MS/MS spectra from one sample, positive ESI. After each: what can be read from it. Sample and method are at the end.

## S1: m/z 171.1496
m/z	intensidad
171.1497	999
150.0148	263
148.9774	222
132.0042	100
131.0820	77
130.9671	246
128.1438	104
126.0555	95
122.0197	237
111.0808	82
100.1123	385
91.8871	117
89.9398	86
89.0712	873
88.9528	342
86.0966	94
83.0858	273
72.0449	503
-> Ion C9H19N2O+, likely [M+H]+ of C9H18N2O; structure open. (p = 0.98). tR 278 s.
Annotated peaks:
- 72.0449 C3H6NO+ (loss of C6H13N)
- 83.0858 C6H11+ (loss of C3H8N2O)
- 86.0966 C5H12N+ (loss of C4H7NO)
- 89.0712 C3H9N2O+ (loss of C6H10)
- 100.1123 C6H14N+ (loss of C3H5NO)
- 111.0808 C7H11O+ (loss of C2H8N2)
- 128.1438 C8H18N+ (loss of HNCO)
- 171.1497 C9H19N2O+ precursor

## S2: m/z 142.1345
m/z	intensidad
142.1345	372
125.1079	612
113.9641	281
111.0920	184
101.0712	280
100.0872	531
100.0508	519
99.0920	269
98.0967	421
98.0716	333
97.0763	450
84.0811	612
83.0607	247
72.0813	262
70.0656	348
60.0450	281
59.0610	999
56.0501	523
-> Ion formula C7H16N3+; adduct and structure open. (p = 0.96). tR 465 s.
Annotated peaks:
- 56.0501 C3H6N+ (loss of C4H10N2)
- 59.0610 C2H7N2+ (loss of C5H9N)
- 70.0656 C4H8N+ (loss of C3H8N2)
- 72.0813 C4H10N+ (loss of C3H6N2)
- 83.0607 C4H7N2+ (loss of C3H9N)
- 84.0811 C5H10N+ (loss of C2H6N2)
- 97.0763 C5H9N2+ (loss of C2H7N)
- 98.0716 C4H8N3+ (loss of C3H8)
- 98.0967 C6H12N+ (loss of CH4N2)
- 99.0920 C5H11N2+ (loss of C2H5N)
- 100.0872 C4H10N3+ (loss of C3H6)
- 111.0920 C6H11N2+ (loss of CH5N)
- 125.1079 C7H13N2+ (loss of NH3)
- 142.1345 C7H16N3+ precursor

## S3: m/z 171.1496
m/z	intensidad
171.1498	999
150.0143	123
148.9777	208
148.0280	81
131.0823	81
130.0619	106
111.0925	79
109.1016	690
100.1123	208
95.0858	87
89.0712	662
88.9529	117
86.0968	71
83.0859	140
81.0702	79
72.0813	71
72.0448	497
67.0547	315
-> Ion C9H19N2O+, likely [M+H]+ of C9H18N2O; structure open. (p = 0.98). tR 360 s.
Annotated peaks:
- 67.0547 C5H7+
- 72.0448 C3H6NO+ (loss of C6H13N)
- 72.0813 C4H10N+ (loss of C5H9NO)
- 81.0702 C6H9+ (loss of C3H10N2O)
- 83.0859 C6H11+ (loss of C3H8N2O)
- 86.0968 C5H12N+ (loss of C4H7NO)
- 89.0712 C3H9N2O+ (loss of C6H10)
- 95.0858 C7H11+ (loss of C2H8N2O)
- 100.1123 C6H14N+ (loss of C3H5NO)
- 109.1016 C8H13+ (loss of CH6N2O)
- 111.0925 C6H11N2+ (loss of C3H8O)
- 171.1498 C9H19N2O+ precursor

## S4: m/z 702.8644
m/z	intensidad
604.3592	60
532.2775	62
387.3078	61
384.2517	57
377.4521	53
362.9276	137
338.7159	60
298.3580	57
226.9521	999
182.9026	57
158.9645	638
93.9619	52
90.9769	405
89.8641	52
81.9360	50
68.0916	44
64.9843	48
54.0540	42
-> Not annotated. tR 353 s.

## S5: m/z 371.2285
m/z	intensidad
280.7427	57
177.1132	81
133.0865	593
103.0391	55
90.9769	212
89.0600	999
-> Octaethylene glycol, OCCOCCOCCOCCOCCOCCOCCOCCO; C16H34O9, [M+H]+. No standard was run. Class: Organooxygen compounds. (p = 0.90). tR 142 s.
Annotated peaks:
- 89.0600 C4H9O2+ (*CCOCCO)
- 103.0391 C4H7O3+
- 133.0865 C6H13O3+ (*CCOCCOCCO)
- 177.1132 C8H17O4+ (*CCOCCOCCOCCO)
Chance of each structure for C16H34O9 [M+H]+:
- Octaethylene glycol, OCCOCCOCCOCCOCCOCCOCCOCCO (90%)
- other (10%)

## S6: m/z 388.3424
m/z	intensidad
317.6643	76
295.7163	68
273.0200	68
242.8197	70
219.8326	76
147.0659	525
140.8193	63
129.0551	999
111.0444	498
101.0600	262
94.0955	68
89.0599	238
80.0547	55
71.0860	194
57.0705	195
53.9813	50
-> Di(2-ethylhexyl) adipate, CCCCC(CC)COC(=O)CCCCC(=O)OCC(CC)CCCC; C22H42O4, [M+NH4]+. No standard was run. Class: Fatty Acyls. (p = 0.91). tR 448 s.
Annotated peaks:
- 57.0705 C4H9+ (*CCCC)
- 71.0860 C5H11+
- 101.0600 C5H9O2+
- 111.0444 C6H7O2+
- 129.0551 C6H9O3+
- 147.0659 C6H11O4+
Chance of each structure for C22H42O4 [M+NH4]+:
- Di(2-ethylhexyl) adipate, CCCCC(CC)COC(=O)CCCCC(=O)OCC(CC)CCCC (91%)
- other (9%)

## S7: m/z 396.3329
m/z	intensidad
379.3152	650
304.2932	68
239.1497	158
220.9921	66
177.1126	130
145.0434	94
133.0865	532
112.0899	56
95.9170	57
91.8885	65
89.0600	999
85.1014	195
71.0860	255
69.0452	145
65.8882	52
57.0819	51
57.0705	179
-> Ion C20H46NO6+, likely [M+NH4]+ of C20H42O6; structure open. Class: Organooxygen compounds. (p = 0.94). tR 321 s.
Annotated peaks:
- 57.0705 C4H9+
- 71.0860 C5H11+
- 85.1014 C6H13+
- 89.0600 C4H9O2+
- 133.0865 C6H13O3+
- 177.1126 C8H17O4+
- 239.1497 C10H23O6+
Chance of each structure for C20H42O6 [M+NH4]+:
- 2-[2-[2-[2-(2-decoxyethoxy)ethoxy]ethoxy]ethoxy]ethanol, CCCCCCCCCCOCCOCCOCCOCCOCCO (45%)
- CCCCCCC(C)CCOCCOCCOCCOCCOCCO (7%)
- CCC(C)CCCCCCOCCOCCOCCOCCOCCO (6%)
- CC(C)CCCC(C)CCOCCOCCOCCOCCOCCO (5%)
- CC(C)CCCCCCCOCCOCCOCCOCCOCCO (3%)
- other (34%)

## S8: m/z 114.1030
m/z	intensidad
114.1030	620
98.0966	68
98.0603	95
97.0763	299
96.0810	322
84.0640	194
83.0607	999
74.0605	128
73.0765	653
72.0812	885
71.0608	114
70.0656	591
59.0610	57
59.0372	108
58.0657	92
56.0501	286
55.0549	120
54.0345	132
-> Ion formula C5H12N3+; adduct and structure open. (p = 1.00). tR 405 s.
Annotated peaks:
- 54.0345 C3H4N+ (loss of C2H8N2)
- 55.0549 C4H7+ (loss of CH5N3)
- 56.0501 C3H6N+ (loss of C2H6N2)
- 58.0657 C3H8N+ (loss of C2H4N2)
- 59.0610 C2H7N2+ (loss of C3H5N)
- 70.0656 C4H8N+ (loss of CH4N2)
- 71.0608 C3H7N2+ (loss of C2H5N)
- 72.0812 C4H10N+ (loss of CH2N2)
- 73.0765 C3H9N2+ (loss of C2H3N)
- 83.0607 C4H7N2+ (loss of CH5N)
- 97.0763 C5H9N2+ (loss of NH3)
- 114.1030 C5H12N3+ precursor

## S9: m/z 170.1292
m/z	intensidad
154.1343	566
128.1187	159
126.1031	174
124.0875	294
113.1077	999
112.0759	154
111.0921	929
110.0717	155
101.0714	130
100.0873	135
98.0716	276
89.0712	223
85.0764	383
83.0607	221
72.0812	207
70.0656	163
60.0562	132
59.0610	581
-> Ion formula C8H16N3O+; adduct and structure open. (p = 0.95). tR 408 s.
Annotated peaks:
- 59.0610 C2H7N2+
- 70.0656 C4H8N+
- 72.0812 C4H10N+ (loss of C4H6N2O)
- 83.0607 C4H7N2+ (loss of C4H9NO)
- 85.0764 C4H9N2+ (loss of C4H7NO)
- 89.0712 C3H9N2O+ (loss of C5H7N)
- 98.0716 C4H8N3+ (loss of C4H8O)
- 100.0873 C4H10N3+ (loss of C4H6O)
- 101.0714 C4H9N2O+ (loss of C4H7N)
- 110.0717 C5H8N3+ (loss of C3H8O)
- 111.0921 C6H11N2+ (loss of C2H5NO)
- 112.0759 C6H10NO+ (loss of C2H6N2)
- 113.1077 C6H13N2+ (loss of C2H3NO)
- 124.0875 C6H10N3+ (loss of C2H6O)
- 126.1031 C6H12N3+ (loss of C2H4O)
- 128.1187 C6H14N3+ (loss of C2H2O)

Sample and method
Acquired on: Q Exactive
Method: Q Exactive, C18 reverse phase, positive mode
Run type: blank
Title: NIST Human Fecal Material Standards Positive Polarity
